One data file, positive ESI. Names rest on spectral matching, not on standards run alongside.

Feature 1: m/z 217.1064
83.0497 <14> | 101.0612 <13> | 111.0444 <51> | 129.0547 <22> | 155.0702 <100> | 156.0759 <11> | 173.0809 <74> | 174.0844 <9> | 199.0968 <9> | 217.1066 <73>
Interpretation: The ion is C10H17O5+. RT 252 s.

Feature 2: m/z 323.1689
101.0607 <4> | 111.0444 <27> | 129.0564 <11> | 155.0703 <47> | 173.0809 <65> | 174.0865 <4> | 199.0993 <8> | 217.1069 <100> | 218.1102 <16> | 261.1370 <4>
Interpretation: The ion is C14H27O8+. Likely class: Fatty Acyls. RT 254 s.

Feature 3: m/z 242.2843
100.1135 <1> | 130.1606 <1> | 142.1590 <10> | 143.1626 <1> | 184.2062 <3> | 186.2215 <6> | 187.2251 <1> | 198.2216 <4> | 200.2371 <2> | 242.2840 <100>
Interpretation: Level 2: Tetrabutylammonium | C16H36N | [M]+ | CCCC[N+](CCCC)(CCCC)CCCC. RT 254 s.

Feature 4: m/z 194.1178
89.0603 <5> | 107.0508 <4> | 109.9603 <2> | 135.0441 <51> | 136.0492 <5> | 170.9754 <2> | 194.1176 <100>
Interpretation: The ion is C11H16NO2+. RT 254 s.

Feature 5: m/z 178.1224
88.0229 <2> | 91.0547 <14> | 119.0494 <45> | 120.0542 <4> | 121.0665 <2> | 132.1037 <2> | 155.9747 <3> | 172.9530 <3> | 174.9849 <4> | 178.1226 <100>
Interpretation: The ion is C11H16NO+. RT 256 s.

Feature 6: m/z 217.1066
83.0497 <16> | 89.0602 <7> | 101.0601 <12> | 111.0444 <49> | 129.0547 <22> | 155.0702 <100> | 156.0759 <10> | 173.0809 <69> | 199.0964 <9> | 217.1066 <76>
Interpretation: The ion is C10H17O5+. RT 258 s.

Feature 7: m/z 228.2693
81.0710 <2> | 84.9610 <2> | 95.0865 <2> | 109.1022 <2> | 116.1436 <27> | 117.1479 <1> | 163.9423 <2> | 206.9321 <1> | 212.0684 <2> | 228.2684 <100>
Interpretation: The ion is C15H34N+. Likely class: Organonitrogen compounds. RT 258 s.

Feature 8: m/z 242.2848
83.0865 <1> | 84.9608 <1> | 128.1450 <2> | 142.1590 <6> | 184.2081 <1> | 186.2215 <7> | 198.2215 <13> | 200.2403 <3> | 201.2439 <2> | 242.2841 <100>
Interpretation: The ion is C16H36N+. Likely class: Organonitrogen compounds. RT 259 s.

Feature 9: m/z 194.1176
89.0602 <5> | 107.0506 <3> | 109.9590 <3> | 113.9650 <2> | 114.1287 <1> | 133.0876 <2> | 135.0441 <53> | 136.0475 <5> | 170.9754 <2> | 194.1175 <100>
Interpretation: The ion is C11H16NO2+. RT 260 s.

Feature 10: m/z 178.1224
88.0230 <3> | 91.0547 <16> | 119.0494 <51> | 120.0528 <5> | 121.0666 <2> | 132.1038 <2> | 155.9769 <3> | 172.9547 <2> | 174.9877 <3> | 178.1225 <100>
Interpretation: The ion is C11H16NO+. RT 261 s.

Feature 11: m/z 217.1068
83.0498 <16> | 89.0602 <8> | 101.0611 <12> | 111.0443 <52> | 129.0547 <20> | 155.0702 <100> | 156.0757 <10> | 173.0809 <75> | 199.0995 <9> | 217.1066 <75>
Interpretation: The ion is C10H17O5+. RT 263 s.

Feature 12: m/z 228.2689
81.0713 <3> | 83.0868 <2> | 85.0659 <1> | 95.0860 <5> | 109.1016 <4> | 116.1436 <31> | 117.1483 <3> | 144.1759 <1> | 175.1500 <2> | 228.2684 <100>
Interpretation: The ion is C15H34N+. Likely class: Organonitrogen compounds. RT 263 s.

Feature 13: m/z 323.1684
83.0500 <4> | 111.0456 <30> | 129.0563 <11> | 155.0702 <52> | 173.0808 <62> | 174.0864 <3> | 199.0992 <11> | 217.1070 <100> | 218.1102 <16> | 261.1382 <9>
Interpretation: The ion is C14H27O8+. RT 264 s.

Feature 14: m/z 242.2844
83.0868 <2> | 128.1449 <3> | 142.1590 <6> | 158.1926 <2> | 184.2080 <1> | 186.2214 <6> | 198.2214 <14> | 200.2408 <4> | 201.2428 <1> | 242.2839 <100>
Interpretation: The ion is C16H36N+. Likely class: Organonitrogen compounds. RT 264 s.

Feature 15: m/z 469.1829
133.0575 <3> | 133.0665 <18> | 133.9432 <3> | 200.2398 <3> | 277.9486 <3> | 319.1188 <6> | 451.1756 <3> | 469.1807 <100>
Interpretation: Not annotated. RT 265 s.

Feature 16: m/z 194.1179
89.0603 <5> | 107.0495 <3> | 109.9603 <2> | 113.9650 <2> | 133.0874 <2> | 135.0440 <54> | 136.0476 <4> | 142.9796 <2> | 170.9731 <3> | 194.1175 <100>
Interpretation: The ion is C11H16NO2+. RT 265 s.

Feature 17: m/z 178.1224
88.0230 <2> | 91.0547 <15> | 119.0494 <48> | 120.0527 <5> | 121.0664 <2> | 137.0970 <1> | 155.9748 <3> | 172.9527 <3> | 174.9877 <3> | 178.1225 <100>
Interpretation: The ion is C11H16NO+. RT 267 s.

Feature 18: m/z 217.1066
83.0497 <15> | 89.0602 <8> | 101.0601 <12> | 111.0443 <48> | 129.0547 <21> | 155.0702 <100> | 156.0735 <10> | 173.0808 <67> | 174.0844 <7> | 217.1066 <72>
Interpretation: The ion is C10H17O5+. RT 269 s.

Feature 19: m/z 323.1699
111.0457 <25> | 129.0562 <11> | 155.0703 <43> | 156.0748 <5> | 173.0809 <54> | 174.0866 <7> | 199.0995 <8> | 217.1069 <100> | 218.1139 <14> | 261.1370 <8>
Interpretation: The ion is C14H27O8+. Likely class: Fatty Acyls. RT 269 s.

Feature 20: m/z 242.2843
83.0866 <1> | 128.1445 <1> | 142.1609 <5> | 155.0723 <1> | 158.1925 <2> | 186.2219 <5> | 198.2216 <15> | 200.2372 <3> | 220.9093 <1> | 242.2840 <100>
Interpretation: The ion is C16H36N+. Likely class: Organonitrogen compounds. RT 270 s.

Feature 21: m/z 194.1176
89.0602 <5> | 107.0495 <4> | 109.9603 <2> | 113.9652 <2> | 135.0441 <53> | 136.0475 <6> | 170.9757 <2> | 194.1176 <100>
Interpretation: The ion is C11H16NO2+. RT 271 s.

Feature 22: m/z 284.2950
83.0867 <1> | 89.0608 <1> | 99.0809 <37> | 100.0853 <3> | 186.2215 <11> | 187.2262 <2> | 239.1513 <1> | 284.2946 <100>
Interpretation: Likely formula C18H37NO ([M+H]+, ion C18H38NO+). RT 271 s.

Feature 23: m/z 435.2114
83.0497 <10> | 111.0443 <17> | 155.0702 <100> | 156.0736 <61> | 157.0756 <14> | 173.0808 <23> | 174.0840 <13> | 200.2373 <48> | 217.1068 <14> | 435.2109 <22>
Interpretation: Unassigned. RT 271 s.

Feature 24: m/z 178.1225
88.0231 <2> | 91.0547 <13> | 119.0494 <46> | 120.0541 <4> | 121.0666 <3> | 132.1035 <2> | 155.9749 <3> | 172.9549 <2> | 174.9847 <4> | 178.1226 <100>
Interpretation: The ion is C11H16NO+. RT 273 s.

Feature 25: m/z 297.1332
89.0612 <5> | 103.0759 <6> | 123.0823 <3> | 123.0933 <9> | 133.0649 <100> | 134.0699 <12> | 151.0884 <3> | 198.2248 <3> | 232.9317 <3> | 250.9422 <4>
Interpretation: Likely formula C15H20O6 ([M+H]+, ion C15H21O6+). RT 274 s.

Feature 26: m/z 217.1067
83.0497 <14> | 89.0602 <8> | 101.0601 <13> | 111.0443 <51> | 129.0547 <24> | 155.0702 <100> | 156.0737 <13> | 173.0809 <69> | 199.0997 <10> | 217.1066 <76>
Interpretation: The ion is C10H17O5+. RT 274 s.

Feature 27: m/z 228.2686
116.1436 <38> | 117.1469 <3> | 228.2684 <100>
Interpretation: The ion is C15H34N+. Likely class: Organonitrogen compounds. RT 275 s.

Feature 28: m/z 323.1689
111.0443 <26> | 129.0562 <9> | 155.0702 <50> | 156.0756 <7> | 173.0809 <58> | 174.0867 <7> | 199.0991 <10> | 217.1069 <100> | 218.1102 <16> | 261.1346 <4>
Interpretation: The ion is C14H27O8+. Likely class: Fatty Acyls. RT 275 s.

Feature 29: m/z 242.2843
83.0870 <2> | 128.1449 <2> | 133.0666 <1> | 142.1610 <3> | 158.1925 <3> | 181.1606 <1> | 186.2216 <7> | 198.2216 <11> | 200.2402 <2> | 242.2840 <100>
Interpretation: The ion is C16H36N+. Likely class: Organonitrogen compounds. RT 275 s.

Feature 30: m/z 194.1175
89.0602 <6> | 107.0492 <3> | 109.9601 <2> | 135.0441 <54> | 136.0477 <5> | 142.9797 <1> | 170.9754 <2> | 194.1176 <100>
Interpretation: The ion is C11H16NO2+. RT 276 s.

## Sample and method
Source: Homo sapiens
Mass spectrometer: Q Exactive
Study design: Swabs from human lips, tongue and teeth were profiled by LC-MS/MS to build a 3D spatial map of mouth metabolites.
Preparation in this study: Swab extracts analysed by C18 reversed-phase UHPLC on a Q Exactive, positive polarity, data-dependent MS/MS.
Material: mouth swab
Method: C18 RP-UHPLC, Q Exactive, positive mode
Dataset: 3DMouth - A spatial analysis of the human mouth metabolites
Tags: Human, Swab, Mouth, Teeth
